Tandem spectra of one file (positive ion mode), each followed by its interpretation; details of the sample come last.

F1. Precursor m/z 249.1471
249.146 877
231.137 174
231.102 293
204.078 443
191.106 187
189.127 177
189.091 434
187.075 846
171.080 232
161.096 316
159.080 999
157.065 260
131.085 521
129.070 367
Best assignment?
Main product ions: 187.075 C12H11O2+, 159.080 C11H11O+, 131.085 C10H11+. The ion is C15H21O3+. Observed at 3.3 min.

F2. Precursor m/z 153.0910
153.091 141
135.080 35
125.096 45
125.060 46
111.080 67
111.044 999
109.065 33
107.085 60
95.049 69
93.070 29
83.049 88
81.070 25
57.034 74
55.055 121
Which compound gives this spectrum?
Peaks explained: 111.044 C6H7O2+, 55.055 C4H7+. Ion C9H13O2+, likely [M+H]+ of C9H12O2; structure open. Observed at 3.4 min.
Ranked candidates for C9H12O2 [M+H]+: 2-Isopropyl-1,4-benzenediol, CC(C)c1cc(O)ccc1O, p=0.09; 4-butylcyclopent-4-ene-1,3-dione, CCCCC1=CC(=O)CC1=O, p=0.07; 3-butylidene-5-methylfuran-2-one, CCCC=C1C=C(C)OC1=O, p=0.05; not listed, p=0.79

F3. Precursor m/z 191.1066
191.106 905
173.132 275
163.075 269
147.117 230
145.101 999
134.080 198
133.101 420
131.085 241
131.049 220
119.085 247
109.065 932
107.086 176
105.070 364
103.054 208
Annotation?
The ion is C12H15O2+. Observed at 3.4 min.

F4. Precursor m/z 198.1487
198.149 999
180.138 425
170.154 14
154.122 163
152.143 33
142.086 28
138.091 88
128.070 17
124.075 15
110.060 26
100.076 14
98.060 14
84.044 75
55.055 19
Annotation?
Fragments: 180.138 C11H18NO+, 154.122 C9H16NO+. The ion is C11H20NO2+. Observed at 3.4 min.

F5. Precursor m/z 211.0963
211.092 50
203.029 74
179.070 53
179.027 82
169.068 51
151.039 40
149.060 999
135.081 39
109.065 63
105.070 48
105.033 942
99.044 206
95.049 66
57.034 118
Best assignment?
Assigned ions: 149.060 C9H9O2+, 105.033 C7H5O+, 99.044 C5H7O2+, 57.034 C3H5O+. Ion C11H15O4+, likely [M+H]+ of C11H14O4; structure open. Observed at 3.4 min.
Ranked candidates for C11H14O4 [M+H]+: 2-(2-Hydroxyethoxy)ethyl benzoate, O=C(OCCOCCO)c1ccccc1, p=0.37; not listed, p=0.63

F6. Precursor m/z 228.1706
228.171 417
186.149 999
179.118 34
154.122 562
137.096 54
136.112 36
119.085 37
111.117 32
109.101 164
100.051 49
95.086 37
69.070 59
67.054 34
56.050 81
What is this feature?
Ion C11H22N3O2+, likely [M+H]+ of C11H21N3O2; structure open. Observed at 3.4 min.
Ranked candidates for C11H21N3O2 [M+H]+: COC(=O)CCCCCC1N=C(N)NC1C, p=0.12; COC(=O)CCCC1CCN(C(=N)N)CC1 (in silico), p=0.04; not listed, p=0.84

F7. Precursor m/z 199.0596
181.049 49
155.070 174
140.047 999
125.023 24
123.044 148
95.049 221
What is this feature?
Neutral losses: H2O (water) to 181.049, CO2 (carbon dioxide) to 155.070, C3H6O2 (methyl acetate or propionic acid) to 125.023. Level 2: Syringic acid | C9H10O5 | [M+H]+ | c1c(C(=O)O)cc(OC)c(O)c1OC. Observed at 3.4 min.

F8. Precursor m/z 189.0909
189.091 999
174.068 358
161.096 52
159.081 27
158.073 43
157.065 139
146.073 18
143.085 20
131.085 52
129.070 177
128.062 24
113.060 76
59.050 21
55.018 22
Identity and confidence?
Fragment formulas: 157.065 C11H9O+, 129.070 C10H9+, 113.060 C6H9O2+. The ion is C12H13O2+. Observed at 3.4 min.

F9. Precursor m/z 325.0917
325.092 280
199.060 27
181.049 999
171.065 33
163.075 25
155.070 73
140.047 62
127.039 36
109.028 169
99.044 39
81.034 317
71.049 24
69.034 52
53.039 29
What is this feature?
Assigned ions: 181.049 C9H9O4+, 81.034 C5H5O+. The ion is C15H17O8+. Observed at 3.5 min.
Ranked candidates for C15H20O10 [M+H-2H2O]+: COc1cc(C(=O)OCC2OC(O)C(O)C(O)C2O)cc(OC)c1O, p=0.28; not listed, p=0.72

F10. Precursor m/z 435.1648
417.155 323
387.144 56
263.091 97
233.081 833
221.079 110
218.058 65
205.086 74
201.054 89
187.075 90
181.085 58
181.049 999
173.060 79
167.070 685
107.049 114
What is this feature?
Main product ions: 417.155 C22H25O8+, 233.081 C13H13O4+, 181.049 C9H9O4+, 167.070 C9H11O3+. Ion C22H27O9+, likely [M+H]+ of C22H26O9; structure open. Observed at 3.5 min.
Ranked candidates for C22H26O9 [M+H]+: Ciwujiatone, COc1cc(C(=O)C2COC(c3cc(OC)c(O)c(OC)c3)C2CO)cc(OC)c1O, p=0.45; COc1cc(C2OCC3C2COC3(O)c2cc(OC)c(O)c(OC)c2)cc(OC)c1O (in silico), p=0.03; not listed, p=0.52

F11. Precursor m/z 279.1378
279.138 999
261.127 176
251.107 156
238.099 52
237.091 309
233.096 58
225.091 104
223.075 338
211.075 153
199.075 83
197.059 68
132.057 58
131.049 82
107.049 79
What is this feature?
The ion is C19H19O2+. Observed at 3.5 min.

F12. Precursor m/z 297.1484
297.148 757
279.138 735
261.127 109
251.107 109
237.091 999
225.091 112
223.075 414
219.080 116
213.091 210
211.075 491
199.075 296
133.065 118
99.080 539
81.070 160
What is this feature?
Peaks explained: 279.138 C19H19O2+, 237.091 C16H13O2+, 211.075 C14H11O2+, 99.080 C6H11O+. The ion is C19H21O3+. Observed at 3.5 min.

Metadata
Source given for the study: environmental samples
MS platform: Q Exactive
This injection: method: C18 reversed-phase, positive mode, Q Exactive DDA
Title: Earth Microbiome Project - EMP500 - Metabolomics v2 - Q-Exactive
